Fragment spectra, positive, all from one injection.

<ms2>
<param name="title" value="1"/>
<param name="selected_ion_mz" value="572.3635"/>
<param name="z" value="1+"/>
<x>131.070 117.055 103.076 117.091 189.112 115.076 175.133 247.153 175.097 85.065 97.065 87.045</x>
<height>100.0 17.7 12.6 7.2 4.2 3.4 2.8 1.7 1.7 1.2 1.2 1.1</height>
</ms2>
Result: C26H54NO12+; most likely C26H50O12 as [M+NH4]+. No structure assigned. Retention time: 8.1 min.
Peak formulas, by exact mass: 189.112: C9H17O4+; 131.070: C6H11O3+; 117.091: C6H13O2+; 117.055: C5H9O3+; 103.076: C5H11O2+

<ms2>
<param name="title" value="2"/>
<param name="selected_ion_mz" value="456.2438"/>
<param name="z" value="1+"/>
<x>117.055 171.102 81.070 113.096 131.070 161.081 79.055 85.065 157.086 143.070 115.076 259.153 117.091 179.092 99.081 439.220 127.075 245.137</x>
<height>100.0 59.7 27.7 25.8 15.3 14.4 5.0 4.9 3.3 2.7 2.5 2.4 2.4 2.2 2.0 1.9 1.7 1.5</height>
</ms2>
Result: C19H38NO11+; most likely C19H34O11 as [M+NH4]+. No structure assigned. Retention time: 8.2 min.
Peak formulas, by exact mass: 171.102: C9H15O3+; 161.081: C7H13O4+; 131.070: C6H11O3+; 117.055: C5H9O3+; 113.096: C7H13O+; 85.065: C5H9O+; 81.070: C6H9+; 79.055: C6H7+

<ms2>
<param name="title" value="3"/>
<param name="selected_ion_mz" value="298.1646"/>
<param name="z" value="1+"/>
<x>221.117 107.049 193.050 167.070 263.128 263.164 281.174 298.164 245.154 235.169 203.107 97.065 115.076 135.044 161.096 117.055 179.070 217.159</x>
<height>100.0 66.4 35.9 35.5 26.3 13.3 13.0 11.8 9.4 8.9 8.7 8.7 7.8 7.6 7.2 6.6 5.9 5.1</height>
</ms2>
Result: C15H24NO5+; most likely C15H20O5 as [M+NH4]+. No structure assigned. Retention time: 8.2 min.
Peak formulas, by exact mass: 298.164: C15H24NO5+ precursor; 263.128: C15H19O4+; 221.117: C13H17O3+; 203.107: C13H15O2+; 179.070: C10H11O3+; 167.070: C9H11O3+; 161.096: C11H13O+; 135.044: C8H7O2+; 117.055: C5H9O3+; 115.076: C6H11O2+; 107.049: C7H7O+; 97.065: C6H9O+

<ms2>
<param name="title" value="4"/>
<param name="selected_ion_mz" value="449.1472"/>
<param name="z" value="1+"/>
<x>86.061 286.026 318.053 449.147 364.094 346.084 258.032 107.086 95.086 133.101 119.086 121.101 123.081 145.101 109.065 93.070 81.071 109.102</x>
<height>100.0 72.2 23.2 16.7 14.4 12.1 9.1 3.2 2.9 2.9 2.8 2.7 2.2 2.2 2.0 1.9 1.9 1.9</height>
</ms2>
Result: C22H26ClN2O6+; most likely C22H25ClN2O6 as [M+H]+. No structure assigned. Retention time: 8.2 min.
Peak formulas, by exact mass: 449.147: C22H26ClN2O6+ precursor; 364.094: C18H19ClNO5+; 346.084: C18H17ClNO4+; 318.053: C16H13ClNO4+; 286.026: C15H9ClNO3+; 258.032: C14H9ClNO2+; 86.061: C4H8NO+
Possible structures for C22H25ClN2O6 [M+H]+ (probability): CCOC(=O)c1c(COCCNC(C)=O)nc(C)c(C(=O)OC)c1-c1ccccc1Cl (in silico) (0.20); none of these (0.80)

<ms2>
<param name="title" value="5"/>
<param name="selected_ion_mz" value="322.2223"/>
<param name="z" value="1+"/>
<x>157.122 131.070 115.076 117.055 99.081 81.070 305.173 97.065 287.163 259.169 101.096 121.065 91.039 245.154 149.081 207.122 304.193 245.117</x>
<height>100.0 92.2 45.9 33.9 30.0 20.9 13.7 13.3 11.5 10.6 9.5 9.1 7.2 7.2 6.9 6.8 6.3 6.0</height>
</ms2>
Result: C15H32NO6+; most likely C15H28O6 as [M+NH4]+. No structure assigned. Retention time: 8.3 min.
Peak formulas, by exact mass: 207.122: C9H19O5+; 157.122: C9H17O2+; 149.081: C6H13O4+; 131.070: C6H11O3+; 121.065: C8H9O+; 117.055: C5H9O3+; 115.076: C6H11O2+; 101.096: C6H13O+; 99.081: C6H11O+; 97.065: C6H9O+; 91.039: C3H7O3+; 81.070: C6H9+

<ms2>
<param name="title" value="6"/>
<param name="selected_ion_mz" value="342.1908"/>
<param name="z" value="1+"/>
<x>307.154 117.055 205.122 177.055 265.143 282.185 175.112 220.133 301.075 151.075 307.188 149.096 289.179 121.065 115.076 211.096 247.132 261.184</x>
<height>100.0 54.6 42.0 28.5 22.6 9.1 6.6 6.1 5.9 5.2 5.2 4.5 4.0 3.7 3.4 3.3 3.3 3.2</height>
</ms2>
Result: C17H28NO6+; most likely C17H24O6 as [M+NH4]+. No structure assigned. Retention time: 8.4 min.
Peak formulas, by exact mass: 307.154: C17H23O5+; 265.143: C15H21O4+; 220.133: C13H18NO2+; 205.122: C13H17O2+; 177.055: C10H9O3+; 175.112: C12H15O+; 151.075: C9H11O2+; 149.096: C10H13O+; 117.055: C5H9O3+

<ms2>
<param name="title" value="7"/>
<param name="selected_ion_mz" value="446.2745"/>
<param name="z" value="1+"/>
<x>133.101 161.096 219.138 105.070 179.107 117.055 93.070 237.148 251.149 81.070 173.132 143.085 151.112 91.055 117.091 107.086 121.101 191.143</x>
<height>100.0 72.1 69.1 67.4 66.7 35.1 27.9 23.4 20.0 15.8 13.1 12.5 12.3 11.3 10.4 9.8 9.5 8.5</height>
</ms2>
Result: Ion formula C22H40NO8+; adduct and structure open. Retention time: 8.4 min.
Peak formulas, by exact mass: 251.149: C11H23O6+; 237.148: C14H21O3+; 219.138: C14H19O2+; 191.143: C13H19O+; 179.107: C11H15O2+; 173.132: C13H17+; 161.096: C11H13O+; 151.112: C10H15O+; 143.085: C11H11+; 133.101: C10H13+; 121.101: C9H13+; 117.091: C6H13O2+; 117.055: C5H9O3+; 107.086: C8H11+; 105.070: C8H9+; 93.070: C7H9+; 91.055: C7H7+; 81.070: C6H9+

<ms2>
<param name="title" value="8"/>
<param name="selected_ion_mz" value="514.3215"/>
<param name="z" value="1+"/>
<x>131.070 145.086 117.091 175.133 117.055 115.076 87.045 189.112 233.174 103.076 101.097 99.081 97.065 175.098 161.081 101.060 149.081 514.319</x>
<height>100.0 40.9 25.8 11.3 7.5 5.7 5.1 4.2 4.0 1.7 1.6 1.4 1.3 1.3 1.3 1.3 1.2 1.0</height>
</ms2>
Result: C23H48NO11+; most likely C23H44O11 as [M+NH4]+. No structure assigned. Retention time: 8.5 min.
Peak formulas, by exact mass: 514.319: C23H48NO11+ precursor; 233.174: C12H25O4+; 189.112: C9H17O4+; 175.133: C9H19O3+; 145.086: C7H13O3+; 131.070: C6H11O3+; 117.091: C6H13O2+; 117.055: C5H9O3+; 115.076: C6H11O2+; 87.045: C4H7O2+
Possible structures for C23H44O11 [M+NH4]+ (probability): C=COCCOCCOCCOCCOCCOCCOCCOCCOCCC(=O)OCC (0.17); C=CCOCCOCCOCCOCCOCCOCCOCCOCCOCCC(=O)OC (0.04); none of these (0.79)

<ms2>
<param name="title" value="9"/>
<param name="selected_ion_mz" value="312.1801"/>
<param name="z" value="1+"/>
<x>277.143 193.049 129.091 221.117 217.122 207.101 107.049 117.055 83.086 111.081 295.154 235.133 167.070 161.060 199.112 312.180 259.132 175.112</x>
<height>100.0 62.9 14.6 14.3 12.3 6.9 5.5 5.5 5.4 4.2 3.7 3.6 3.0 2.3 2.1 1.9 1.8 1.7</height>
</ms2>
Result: C16H26NO5+; most likely C16H22O5 as [M+NH4]+. No structure assigned. Retention time: 8.5 min.
Peak formulas, by exact mass: 312.180: C16H26NO5+ precursor; 277.143: C16H21O4+; 221.117: C13H17O3+; 217.122: C14H17O2+; 207.101: C12H15O3+; 129.091: C7H13O2+; 117.055: C5H9O3+; 111.081: C7H11O+; 107.049: C7H7O+; 83.086: C6H11+

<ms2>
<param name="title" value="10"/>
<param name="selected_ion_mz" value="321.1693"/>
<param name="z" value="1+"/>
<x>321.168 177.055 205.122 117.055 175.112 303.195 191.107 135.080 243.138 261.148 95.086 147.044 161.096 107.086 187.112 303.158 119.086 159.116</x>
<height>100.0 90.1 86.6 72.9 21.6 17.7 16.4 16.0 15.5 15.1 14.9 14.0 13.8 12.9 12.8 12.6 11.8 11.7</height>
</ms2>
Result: Not annotated. Retention time: 8.6 min.

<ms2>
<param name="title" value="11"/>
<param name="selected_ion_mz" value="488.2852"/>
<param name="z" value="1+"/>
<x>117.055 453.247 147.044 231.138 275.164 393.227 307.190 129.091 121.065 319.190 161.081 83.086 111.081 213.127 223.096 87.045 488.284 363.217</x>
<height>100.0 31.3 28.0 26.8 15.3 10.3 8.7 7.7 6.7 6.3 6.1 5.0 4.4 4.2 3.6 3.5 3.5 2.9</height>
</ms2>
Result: C24H42NO9+; most likely C24H38O9 as [M+NH4]+. No structure assigned. Retention time: 8.7 min.
Peak formulas, by exact mass: 488.284: C24H42NO9+ precursor; 453.247: C24H37O8+; 393.227: C22H33O6+; 307.190: C18H27O4+; 231.138: C15H19O2+; 213.127: C15H17O+; 161.081: C7H13O4+; 147.044: C9H7O2+; 129.091: C7H13O2+; 121.065: C8H9O+; 117.055: C5H9O3+; 111.081: C7H11O+; 83.086: C6H11+

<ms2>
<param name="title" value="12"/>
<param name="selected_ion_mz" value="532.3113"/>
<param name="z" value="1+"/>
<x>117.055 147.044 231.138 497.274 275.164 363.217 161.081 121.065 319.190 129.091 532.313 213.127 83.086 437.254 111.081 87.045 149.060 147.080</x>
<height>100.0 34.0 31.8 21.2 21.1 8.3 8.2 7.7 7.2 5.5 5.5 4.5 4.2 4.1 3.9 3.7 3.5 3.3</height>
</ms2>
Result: C26H46NO10+; most likely C26H42O10 as [M+NH4]+. No structure assigned. Retention time: 8.7 min.
Peak formulas, by exact mass: 532.313: C26H46NO10+ precursor; 497.274: C26H41O9+; 437.254: C24H37O7+; 275.164: C17H23O3+; 231.138: C15H19O2+; 213.127: C15H17O+; 161.081: C7H13O4+; 147.044: C9H7O2+; 129.091: C7H13O2+; 121.065: C8H9O+; 117.055: C5H9O3+; 83.086: C6H11+

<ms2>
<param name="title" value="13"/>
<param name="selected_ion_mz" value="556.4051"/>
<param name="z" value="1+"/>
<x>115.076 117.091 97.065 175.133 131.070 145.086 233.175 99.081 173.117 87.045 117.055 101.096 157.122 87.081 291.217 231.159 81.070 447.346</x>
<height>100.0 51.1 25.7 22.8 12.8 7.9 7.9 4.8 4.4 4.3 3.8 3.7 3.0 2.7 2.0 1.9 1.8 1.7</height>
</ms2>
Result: C27H58NO10+; most likely C27H54O10 as [M+NH4]+. No structure assigned. Retention time: 8.7 min.
Peak formulas, by exact mass: 233.175: C12H25O4+; 175.133: C9H19O3+; 173.117: C9H17O3+; 145.086: C7H13O3+; 131.070: C6H11O3+; 117.091: C6H13O2+; 115.076: C6H11O2+; 99.081: C6H11O+; 97.065: C6H9O+; 87.045: C4H7O2+

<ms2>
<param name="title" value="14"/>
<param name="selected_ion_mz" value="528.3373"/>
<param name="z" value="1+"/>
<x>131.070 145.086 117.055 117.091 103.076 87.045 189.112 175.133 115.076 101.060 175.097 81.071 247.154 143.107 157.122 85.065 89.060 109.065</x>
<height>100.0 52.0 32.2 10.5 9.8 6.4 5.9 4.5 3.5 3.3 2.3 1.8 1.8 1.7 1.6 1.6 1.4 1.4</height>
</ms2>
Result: C24H50NO11+; most likely C24H46O11 as [M+NH4]+. No structure assigned. Retention time: 8.7 min.
Peak formulas, by exact mass: 189.112: C9H17O4+; 175.133: C9H19O3+; 145.086: C7H13O3+; 131.070: C6H11O3+; 117.091: C6H13O2+; 117.055: C5H9O3+; 103.076: C5H11O2+; 87.045: C4H7O2+

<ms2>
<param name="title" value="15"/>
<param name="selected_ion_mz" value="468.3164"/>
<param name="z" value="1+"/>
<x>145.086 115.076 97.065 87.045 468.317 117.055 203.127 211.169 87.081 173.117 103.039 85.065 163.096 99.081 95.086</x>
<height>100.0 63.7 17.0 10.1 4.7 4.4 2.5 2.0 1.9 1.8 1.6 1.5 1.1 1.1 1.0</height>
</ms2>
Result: Formula C22H42O9 ([M+NH4]+), rings plus double bonds: 2. No structure assigned. Retention time: 8.8 min.
Peak formulas, by exact mass: 468.317: C22H46NO9+ precursor; 145.086: C7H13O3+; 117.055: C5H9O3+; 115.076: C6H11O2+; 97.065: C6H9O+; 87.045: C4H7O2+

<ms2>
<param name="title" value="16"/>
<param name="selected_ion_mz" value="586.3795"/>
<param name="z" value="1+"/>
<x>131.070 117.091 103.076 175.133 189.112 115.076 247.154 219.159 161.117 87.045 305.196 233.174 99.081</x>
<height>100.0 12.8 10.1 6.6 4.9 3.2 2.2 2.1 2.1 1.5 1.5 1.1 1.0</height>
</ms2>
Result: C27H56NO12+; most likely C27H52O12 as [M+NH4]+. No structure assigned. Class: Carboxylic acids and derivatives. Retention time: 8.9 min.
Peak formulas, by exact mass: 189.112: C9H17O4+; 175.133: C9H19O3+; 131.070: C6H11O3+; 117.091: C6H13O2+; 103.076: C5H11O2+

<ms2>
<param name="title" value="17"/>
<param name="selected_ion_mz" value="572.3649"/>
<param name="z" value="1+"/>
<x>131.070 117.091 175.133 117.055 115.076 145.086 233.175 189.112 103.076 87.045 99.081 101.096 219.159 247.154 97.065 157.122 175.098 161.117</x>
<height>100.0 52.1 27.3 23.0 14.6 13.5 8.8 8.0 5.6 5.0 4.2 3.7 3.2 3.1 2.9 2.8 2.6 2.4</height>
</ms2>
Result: C26H54NO12+; most likely C26H50O12 as [M+NH4]+. No structure assigned. Retention time: 8.9 min.
Peak formulas, by exact mass: 233.175: C12H25O4+; 189.112: C9H17O4+; 175.133: C9H19O3+; 145.086: C7H13O3+; 131.070: C6H11O3+; 117.091: C6H13O2+; 117.055: C5H9O3+; 115.076: C6H11O2+; 103.076: C5H11O2+; 99.081: C6H11O+; 87.045: C4H7O2+
Possible structures for C26H50O12 [M+NH4]+ (probability): C=CCOCCOCCOCCOCCOCCOCCOCCOCCOCCOCCC(=O)OCC (0.11); CCOC(=O)CCOCCOCCOCCOCCOCCOCCOCCOCCC(=O)OC(C)(C)C (0.05); none of these (0.84)

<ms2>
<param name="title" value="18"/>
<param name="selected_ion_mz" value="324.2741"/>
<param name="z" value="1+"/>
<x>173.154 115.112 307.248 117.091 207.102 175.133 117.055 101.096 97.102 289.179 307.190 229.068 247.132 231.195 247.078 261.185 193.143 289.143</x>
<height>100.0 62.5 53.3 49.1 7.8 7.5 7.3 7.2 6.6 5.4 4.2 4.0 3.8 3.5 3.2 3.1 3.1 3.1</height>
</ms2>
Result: C16H38NO5+; most likely C16H34O5 as [M+NH4]+. No structure assigned. Class: Organooxygen compounds. Retention time: 9.0 min.
Peak formulas, by exact mass: 307.248: C16H35O5+; 175.133: C9H19O3+; 173.154: C10H21O2+; 117.091: C6H13O2+; 117.055: C5H9O3+; 115.112: C7H15O+; 101.096: C6H13O+; 97.102: C7H13+
Possible structures for C16H34O5 [M+NH4]+ (probability): CCCCOCC(C)OCC(C)OCC(C)OCC(C)O (0.45); 3-[3-[3-(3-butoxypropoxy)propoxy]propoxy]propan-1-ol, CCCCOCCCOCCCOCCCOCCCO (0.16); 2-[2-[2-(2-butoxypropoxy)propoxy]propoxy]propan-1-ol, CCCCOC(C)COC(C)COC(C)COC(C)CO (0.04); none of these (0.35)

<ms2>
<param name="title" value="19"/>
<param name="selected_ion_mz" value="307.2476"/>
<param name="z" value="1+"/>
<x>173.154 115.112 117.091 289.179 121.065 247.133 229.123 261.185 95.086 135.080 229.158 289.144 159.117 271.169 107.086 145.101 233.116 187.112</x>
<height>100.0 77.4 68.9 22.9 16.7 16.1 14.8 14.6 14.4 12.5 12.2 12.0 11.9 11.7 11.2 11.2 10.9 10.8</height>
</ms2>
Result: C16H35O5+; most likely C16H34O5 as [M+H]+. No structure assigned. Retention time: 9.0 min.
Peak formulas, by exact mass: 173.154: C10H21O2+; 159.117: C12H15+; 145.101: C11H13+; 135.080: C9H11O+; 121.065: C8H9O+; 117.091: C6H13O2+; 115.112: C7H15O+; 107.086: C8H11+; 95.086: C7H11+
Possible structures for C16H34O5 [M+H]+ (probability): CCCCOCC(C)OCC(C)OCC(C)OCC(C)O (0.09); 2-[2-[2-(2-butoxypropoxy)propoxy]propoxy]propan-1-ol, CCCCOC(C)COC(C)COC(C)COC(C)CO (0.04); none of these (0.87)

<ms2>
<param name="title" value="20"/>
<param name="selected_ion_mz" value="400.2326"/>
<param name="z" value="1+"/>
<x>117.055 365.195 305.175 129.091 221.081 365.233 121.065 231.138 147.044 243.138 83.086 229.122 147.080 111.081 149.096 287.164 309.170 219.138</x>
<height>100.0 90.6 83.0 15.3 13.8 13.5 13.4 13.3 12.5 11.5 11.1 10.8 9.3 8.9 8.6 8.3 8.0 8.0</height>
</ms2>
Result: C20H34NO7+; most likely C20H30O7 as [M+NH4]+. No structure assigned. Retention time: 9.0 min.
Peak formulas, by exact mass: 365.195: C20H29O6+; 309.170: C17H25O5+; 305.175: C18H25O4+; 287.164: C18H23O3+; 219.138: C14H19O2+; 149.096: C10H13O+; 147.080: C10H11O+; 147.044: C9H7O2+; 129.091: C7H13O2+; 121.065: C8H9O+; 117.055: C5H9O3+; 111.081: C7H11O+; 83.086: C6H11+

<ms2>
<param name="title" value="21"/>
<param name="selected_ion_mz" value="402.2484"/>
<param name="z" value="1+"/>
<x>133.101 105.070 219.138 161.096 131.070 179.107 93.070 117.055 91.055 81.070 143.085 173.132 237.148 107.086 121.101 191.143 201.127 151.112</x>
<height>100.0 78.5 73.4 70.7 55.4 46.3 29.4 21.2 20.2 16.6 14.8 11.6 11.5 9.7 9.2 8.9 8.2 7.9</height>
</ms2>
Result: C20H36NO7+; most likely C20H32O7 as [M+NH4]+. No structure assigned. Retention time: 9.1 min.
Peak formulas, by exact mass: 237.148: C14H21O3+; 219.138: C14H19O2+; 201.127: C14H17O+; 191.143: C13H19O+; 179.107: C11H15O2+; 173.132: C13H17+; 161.096: C11H13O+; 151.112: C10H15O+; 143.085: C11H11+; 133.101: C10H13+; 131.070: C6H11O3+; 121.101: C9H13+; 117.055: C5H9O3+; 107.086: C8H11+; 105.070: C8H9+; 93.070: C7H9+; 91.055: C7H7+; 81.070: C6H9+

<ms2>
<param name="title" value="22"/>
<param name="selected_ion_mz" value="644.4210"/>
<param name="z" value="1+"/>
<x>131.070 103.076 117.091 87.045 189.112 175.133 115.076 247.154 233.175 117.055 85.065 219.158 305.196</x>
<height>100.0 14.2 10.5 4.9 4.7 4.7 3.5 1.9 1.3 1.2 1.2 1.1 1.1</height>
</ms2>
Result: C30H62NO13+; most likely C30H58O13 as [M+NH4]+. No structure assigned. Class: Carboxylic acids and derivatives. Retention time: 9.1 min.
Peak formulas, by exact mass: 189.112: C9H17O4+; 175.133: C9H19O3+; 131.070: C6H11O3+; 117.091: C6H13O2+; 103.076: C5H11O2+; 87.045: C4H7O2+

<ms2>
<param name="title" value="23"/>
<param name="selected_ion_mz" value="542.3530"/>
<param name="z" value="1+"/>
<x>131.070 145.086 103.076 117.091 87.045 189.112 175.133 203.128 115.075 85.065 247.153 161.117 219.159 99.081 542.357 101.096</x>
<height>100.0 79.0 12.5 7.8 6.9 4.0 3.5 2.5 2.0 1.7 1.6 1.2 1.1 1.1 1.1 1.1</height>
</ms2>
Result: C25H52NO11+; most likely C25H48O11 as [M+NH4]+. No structure assigned. Retention time: 9.2 min.
Peak formulas, by exact mass: 542.357: C25H52NO11+ precursor; 189.112: C9H17O4+; 145.086: C7H13O3+; 131.070: C6H11O3+; 117.091: C6H13O2+; 103.076: C5H11O2+; 87.045: C4H7O2+

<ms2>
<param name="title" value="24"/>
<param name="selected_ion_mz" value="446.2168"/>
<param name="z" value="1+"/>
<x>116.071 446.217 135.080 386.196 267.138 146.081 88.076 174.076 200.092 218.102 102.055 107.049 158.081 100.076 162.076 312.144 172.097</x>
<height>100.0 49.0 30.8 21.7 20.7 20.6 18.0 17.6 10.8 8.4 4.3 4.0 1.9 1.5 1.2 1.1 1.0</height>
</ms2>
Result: Tentative composition C24H32NO7+. Retention time: 9.2 min.
Peak formulas, by exact mass: 446.217: C24H32NO7+ precursor; 386.196: C22H28NO5+; 267.138: C18H19O2+; 218.102: C9H16NO5+; 200.092: C9H14NO4+; 174.076: C7H12NO4+; 146.081: C6H12NO3+; 135.080: C9H11O+; 116.071: C5H10NO2+; 102.055: C4H8NO2+; 88.076: C4H10NO+

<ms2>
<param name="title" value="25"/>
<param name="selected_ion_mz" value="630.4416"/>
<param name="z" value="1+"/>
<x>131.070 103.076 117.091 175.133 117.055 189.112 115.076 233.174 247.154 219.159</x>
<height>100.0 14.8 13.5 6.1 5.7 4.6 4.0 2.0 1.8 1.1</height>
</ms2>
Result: C30H64NO12+; most likely C30H60O12 as [M+NH4]+. No structure assigned. Retention time: 9.2 min.
Peak formulas, by exact mass: 189.112: C9H17O4+; 175.133: C9H19O3+; 131.070: C6H11O3+; 117.091: C6H13O2+; 117.055: C5H9O3+; 103.076: C5H11O2+
Possible structures for C30H60O12 [M+NH4]+ (probability): CC(O)COC(C)COC(C)COC(C)COC(C)COC(C)COC(C)COC(C)COC(C)COC(C)C(=O)O (in silico) (0.09); CC(O)COC(C)COC(C)COC(C)COC(C)COC(C)COC(C)COC(C)COC(C)COCCC(=O)O (0.06); none of these (0.85)

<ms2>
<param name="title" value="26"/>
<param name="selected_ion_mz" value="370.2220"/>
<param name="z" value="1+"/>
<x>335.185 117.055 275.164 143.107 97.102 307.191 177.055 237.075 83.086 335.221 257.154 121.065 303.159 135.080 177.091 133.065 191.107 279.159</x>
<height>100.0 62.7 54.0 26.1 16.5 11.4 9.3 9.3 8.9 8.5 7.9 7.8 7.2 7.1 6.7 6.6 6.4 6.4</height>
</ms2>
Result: C19H32NO6+; most likely C19H28O6 as [M+NH4]+. No structure assigned. Retention time: 9.2 min.
Peak formulas, by exact mass: 335.185: C19H27O5+; 307.191: C18H27O4+; 303.159: C18H23O4+; 279.159: C16H23O4+; 275.164: C17H23O3+; 257.154: C17H21O2+; 191.107: C12H15O2+; 177.091: C11H13O2+; 177.055: C10H9O3+; 143.107: C8H15O2+; 135.080: C9H11O+; 133.065: C9H9O+; 121.065: C8H9O+; 117.055: C5H9O3+; 97.102: C7H13+; 83.086: C6H11+

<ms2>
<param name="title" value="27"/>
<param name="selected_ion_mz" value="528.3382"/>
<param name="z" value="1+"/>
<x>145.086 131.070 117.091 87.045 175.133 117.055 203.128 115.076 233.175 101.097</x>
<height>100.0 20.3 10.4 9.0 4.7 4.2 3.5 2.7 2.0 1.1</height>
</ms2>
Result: C24H50NO11+; most likely C24H46O11 as [M+NH4]+. No structure assigned. Retention time: 9.3 min.
Peak formulas, by exact mass: 175.133: C9H19O3+; 145.086: C7H13O3+; 131.070: C6H11O3+; 117.091: C6H13O2+; 117.055: C5H9O3+; 87.045: C4H7O2+
Possible structures for C24H46O11 [M+NH4]+ (probability): C=CCOCCOCCOCCOCCOCCOCCOCCOCCOCCC(=O)OCC (0.13); CCOC(=O)CCOCCOCCOCCOCCOCCOCCOCCOC1CCCCO1 (0.12); none of these (0.75)

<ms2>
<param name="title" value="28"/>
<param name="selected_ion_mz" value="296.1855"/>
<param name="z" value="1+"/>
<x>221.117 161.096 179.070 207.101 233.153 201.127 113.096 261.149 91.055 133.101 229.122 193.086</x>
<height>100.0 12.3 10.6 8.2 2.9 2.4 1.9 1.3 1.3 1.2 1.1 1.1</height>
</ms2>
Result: C16H26NO4+; most likely C16H22O4 as [M+NH4]+. No structure assigned. Class: Benzene and substituted derivatives. Retention time: 9.3 min.
Peak formulas, by exact mass: 221.117: C13H17O3+; 207.101: C12H15O3+; 179.070: C10H11O3+; 161.096: C11H13O+

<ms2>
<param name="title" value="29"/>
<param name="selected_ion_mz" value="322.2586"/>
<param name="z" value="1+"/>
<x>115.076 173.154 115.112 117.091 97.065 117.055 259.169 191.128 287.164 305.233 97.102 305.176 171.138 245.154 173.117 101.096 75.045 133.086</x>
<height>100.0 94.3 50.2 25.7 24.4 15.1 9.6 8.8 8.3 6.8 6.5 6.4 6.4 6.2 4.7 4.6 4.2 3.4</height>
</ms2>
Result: C16H36NO5+; most likely C16H32O5 as [M+NH4]+. No structure assigned. Retention time: 9.4 min.
Peak formulas, by exact mass: 305.233: C16H33O5+; 191.128: C9H19O4+; 173.154: C10H21O2+; 173.117: C9H17O3+; 171.138: C10H19O2+; 117.091: C6H13O2+; 117.055: C5H9O3+; 115.112: C7H15O+; 115.076: C6H11O2+; 101.096: C6H13O+; 97.102: C7H13+; 97.065: C6H9O+; 75.045: C3H7O2+

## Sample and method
Source given for the study: environmental samples
Acquired on: Q Exactive
Preparation in this study: Seawater solid-phase extraction on PPL cartridges, analysed by untargeted LC-MS/MS on a Q Exactive.
Extract: PPL solid-phase extraction
Material: coastal sea water DOM
Title: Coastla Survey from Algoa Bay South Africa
